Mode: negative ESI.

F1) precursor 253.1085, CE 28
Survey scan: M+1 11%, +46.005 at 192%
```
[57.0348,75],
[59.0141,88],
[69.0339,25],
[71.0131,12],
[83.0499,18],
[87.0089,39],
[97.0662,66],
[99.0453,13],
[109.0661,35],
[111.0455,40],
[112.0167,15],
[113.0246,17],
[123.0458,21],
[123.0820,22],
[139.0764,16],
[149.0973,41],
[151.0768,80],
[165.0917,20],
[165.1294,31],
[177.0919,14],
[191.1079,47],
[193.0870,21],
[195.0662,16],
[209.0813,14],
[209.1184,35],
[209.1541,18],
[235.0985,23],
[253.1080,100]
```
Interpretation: The ion is C13H17O5-. Observed at 91 s.

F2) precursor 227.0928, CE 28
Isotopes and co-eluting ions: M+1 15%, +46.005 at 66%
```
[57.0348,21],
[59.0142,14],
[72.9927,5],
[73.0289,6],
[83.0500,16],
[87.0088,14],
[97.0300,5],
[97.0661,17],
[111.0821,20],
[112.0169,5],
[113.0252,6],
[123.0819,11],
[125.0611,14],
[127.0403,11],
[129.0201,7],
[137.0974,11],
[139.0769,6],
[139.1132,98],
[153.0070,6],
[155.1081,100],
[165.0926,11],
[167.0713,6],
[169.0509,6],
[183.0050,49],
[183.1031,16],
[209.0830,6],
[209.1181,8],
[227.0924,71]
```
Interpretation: The ion is C11H15O5-. Observed at 92 s.

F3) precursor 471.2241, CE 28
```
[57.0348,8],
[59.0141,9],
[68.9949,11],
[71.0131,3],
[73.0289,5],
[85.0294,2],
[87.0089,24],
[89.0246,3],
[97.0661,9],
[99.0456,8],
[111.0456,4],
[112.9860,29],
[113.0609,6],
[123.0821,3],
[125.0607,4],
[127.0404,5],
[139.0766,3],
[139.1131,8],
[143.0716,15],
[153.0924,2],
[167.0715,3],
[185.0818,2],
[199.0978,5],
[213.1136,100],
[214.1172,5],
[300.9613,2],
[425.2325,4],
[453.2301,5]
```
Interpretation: The ion is C23H35O10-. Another ion of the same compound would help confirm this. Observed at 92 s.

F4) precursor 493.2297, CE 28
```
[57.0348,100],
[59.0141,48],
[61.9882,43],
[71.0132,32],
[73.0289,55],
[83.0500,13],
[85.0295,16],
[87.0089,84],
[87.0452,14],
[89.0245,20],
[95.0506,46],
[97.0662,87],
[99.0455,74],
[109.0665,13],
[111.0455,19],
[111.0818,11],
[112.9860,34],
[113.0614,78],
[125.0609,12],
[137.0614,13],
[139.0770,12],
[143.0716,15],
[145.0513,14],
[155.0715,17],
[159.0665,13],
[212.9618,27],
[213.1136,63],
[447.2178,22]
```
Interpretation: The ion is C22H37O12-. Observed at 92 s.

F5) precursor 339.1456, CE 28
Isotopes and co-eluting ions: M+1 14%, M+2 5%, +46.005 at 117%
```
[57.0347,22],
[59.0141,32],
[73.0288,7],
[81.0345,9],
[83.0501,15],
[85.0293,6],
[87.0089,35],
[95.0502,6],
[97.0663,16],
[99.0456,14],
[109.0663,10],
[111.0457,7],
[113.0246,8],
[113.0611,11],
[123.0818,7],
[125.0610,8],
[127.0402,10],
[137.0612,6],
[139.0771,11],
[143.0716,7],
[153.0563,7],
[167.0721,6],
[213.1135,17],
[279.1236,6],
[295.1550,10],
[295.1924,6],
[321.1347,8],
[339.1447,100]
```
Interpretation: The ion is C17H23O7-. Observed at 92 s.

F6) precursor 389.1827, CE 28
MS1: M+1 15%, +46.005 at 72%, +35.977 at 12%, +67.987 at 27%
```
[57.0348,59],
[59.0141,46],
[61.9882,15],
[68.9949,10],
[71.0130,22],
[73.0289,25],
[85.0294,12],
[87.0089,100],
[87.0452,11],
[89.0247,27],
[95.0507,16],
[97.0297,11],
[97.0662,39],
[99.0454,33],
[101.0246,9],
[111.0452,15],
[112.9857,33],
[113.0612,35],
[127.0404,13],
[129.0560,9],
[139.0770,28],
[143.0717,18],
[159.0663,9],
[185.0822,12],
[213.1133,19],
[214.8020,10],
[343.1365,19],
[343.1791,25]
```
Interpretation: The ion is C18H29O9-. Observed at 93 s.

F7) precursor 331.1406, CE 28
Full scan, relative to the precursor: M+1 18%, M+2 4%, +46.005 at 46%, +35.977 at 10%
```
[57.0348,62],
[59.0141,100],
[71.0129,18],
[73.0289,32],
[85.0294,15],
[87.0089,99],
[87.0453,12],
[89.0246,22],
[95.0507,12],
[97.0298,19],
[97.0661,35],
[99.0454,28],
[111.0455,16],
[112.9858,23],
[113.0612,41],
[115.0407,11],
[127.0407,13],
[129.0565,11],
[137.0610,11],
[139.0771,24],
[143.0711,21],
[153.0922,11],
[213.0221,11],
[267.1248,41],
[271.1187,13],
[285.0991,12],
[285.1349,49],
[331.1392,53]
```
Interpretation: Best ion formula, uncertain: C15H23O8-. Observed at 93 s.

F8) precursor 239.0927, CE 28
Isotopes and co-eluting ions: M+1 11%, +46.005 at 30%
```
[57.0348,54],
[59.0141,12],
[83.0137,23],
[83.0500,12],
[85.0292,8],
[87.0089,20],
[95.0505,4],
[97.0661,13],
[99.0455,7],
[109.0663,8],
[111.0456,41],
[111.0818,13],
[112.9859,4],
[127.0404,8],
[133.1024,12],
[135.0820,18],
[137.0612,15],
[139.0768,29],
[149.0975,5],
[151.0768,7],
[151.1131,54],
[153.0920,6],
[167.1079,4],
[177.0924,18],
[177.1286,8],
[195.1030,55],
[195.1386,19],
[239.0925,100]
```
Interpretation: The ion is C12H15O5-. Observed at 94 s.

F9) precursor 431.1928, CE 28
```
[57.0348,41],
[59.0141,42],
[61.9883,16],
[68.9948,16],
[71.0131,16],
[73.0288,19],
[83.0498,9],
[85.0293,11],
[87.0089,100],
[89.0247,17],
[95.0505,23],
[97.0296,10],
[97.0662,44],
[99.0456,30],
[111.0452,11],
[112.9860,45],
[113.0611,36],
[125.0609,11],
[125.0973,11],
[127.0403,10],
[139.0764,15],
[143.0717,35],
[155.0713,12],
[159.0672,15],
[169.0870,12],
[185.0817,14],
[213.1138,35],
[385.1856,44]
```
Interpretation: The ion is C20H31O10-. Observed at 94 s.

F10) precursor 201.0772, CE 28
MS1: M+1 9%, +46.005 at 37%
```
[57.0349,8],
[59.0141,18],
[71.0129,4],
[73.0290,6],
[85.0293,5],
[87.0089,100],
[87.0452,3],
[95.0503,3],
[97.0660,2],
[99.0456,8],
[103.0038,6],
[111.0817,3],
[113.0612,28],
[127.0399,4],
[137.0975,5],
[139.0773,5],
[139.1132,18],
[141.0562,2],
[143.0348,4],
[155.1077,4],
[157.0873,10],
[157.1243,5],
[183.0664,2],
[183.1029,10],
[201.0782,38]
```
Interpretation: Best ion formula, uncertain: C9H13O5-. Observed at 94 s.

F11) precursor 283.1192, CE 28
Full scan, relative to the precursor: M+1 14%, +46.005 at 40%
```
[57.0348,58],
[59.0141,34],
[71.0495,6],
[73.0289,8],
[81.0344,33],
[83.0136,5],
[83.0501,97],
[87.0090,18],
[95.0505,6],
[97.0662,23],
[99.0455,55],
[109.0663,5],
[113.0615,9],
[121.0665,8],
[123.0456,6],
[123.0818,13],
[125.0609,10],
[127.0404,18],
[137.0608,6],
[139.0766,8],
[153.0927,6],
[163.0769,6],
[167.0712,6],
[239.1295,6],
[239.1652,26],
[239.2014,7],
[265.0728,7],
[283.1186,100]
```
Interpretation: C14H19O6-; most likely C14H20O6 as [M-H]-. No structure assigned. Observed at 96 s.

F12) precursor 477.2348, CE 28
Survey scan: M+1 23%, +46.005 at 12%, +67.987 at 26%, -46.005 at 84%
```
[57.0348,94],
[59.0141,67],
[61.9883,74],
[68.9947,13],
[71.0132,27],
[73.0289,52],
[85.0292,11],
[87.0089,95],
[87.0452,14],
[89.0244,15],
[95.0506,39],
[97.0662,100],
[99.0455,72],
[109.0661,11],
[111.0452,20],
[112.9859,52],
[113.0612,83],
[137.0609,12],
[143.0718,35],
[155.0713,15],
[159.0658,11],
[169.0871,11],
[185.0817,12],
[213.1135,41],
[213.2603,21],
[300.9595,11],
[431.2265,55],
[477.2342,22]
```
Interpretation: The ion is C22H37O11-. Observed at 96 s.

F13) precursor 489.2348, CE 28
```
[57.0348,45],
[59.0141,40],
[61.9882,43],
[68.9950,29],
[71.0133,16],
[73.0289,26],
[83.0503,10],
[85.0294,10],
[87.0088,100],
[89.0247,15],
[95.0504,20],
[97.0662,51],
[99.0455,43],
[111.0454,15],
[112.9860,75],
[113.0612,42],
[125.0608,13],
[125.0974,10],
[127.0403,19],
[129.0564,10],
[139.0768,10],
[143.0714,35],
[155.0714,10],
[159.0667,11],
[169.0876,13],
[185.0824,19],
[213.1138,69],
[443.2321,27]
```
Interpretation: The ion is C23H37O11-. Observed at 96 s.

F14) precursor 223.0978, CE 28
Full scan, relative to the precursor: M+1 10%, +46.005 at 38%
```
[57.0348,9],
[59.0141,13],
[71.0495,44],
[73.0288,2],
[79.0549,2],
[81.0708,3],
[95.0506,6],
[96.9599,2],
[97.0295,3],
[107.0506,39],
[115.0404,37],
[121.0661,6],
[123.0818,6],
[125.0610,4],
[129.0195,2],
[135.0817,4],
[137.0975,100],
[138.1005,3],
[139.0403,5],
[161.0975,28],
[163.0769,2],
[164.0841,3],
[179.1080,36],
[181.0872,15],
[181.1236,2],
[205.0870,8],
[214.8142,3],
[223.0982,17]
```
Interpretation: C12H15O4-; most likely C12H16O4 as [M-H]-. No structure assigned. Observed at 99 s.

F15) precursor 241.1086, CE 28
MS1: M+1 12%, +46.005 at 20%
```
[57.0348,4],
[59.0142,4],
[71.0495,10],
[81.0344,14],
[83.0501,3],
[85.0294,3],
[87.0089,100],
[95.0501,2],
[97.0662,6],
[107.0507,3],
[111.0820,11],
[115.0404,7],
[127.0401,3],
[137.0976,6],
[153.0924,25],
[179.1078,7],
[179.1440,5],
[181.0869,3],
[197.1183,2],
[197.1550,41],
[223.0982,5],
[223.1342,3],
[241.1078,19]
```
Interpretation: The ion is C12H17O5-. Observed at 103 s.

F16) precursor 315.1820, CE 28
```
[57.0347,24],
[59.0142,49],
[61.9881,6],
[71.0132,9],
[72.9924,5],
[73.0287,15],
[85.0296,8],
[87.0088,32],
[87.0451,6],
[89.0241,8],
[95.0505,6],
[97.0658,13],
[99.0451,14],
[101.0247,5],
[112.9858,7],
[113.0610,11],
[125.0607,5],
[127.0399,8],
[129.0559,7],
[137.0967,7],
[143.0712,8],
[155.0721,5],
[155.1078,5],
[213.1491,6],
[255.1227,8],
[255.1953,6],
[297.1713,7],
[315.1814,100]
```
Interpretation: The ion is C16H27O6-. Observed at 104 s.

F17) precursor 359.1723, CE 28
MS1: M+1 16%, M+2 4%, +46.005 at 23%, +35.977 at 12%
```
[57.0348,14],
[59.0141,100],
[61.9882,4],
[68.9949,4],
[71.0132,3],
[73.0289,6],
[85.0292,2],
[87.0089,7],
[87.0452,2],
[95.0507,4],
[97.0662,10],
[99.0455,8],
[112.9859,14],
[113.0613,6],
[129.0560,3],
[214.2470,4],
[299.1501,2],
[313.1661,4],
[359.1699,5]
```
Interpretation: The ion is C17H27O8-. Observed at 109 s.

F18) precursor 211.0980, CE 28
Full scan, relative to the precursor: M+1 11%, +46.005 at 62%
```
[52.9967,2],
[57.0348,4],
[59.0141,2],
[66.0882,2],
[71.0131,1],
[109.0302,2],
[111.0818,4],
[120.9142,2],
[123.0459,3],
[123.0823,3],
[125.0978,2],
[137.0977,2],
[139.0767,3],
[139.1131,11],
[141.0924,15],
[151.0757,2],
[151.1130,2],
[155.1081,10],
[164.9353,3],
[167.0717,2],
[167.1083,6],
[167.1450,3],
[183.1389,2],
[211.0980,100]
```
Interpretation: The ion is C11H15O4-. Observed at 109 s.

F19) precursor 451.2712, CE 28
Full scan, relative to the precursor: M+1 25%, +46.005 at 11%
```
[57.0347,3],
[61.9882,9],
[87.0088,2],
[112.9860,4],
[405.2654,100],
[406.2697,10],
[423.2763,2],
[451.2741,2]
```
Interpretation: The ion is C25H39O7-. Observed at 114 s.

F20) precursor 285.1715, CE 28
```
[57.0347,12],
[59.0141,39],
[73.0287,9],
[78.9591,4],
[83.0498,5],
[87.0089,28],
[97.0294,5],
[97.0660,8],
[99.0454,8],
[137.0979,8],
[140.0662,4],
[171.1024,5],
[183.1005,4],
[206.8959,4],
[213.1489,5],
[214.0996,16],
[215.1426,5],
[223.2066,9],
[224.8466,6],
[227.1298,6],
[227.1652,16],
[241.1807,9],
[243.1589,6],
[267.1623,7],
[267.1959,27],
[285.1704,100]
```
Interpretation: The ion is C15H25O5-. Observed at 116 s.

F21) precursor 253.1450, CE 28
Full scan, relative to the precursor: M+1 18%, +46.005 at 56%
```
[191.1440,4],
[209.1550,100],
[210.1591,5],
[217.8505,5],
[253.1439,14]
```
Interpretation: The ion is C14H21O4-. Observed at 119 s.

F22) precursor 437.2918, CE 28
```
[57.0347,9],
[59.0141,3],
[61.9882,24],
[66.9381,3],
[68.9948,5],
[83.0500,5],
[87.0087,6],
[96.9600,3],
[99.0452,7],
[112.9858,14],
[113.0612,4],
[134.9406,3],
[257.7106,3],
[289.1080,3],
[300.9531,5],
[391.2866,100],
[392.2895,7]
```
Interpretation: The ion is C25H41O6-. Observed at 123 s.

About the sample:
Organism: Mus musculus
Mass spectrometer: Thermo Q Exactive HF hybrid Orbitrap
Preparation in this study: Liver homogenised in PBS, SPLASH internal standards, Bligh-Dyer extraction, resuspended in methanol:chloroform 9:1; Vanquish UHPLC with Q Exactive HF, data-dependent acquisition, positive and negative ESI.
Sample: medium: standard chow diet; material: liver
Data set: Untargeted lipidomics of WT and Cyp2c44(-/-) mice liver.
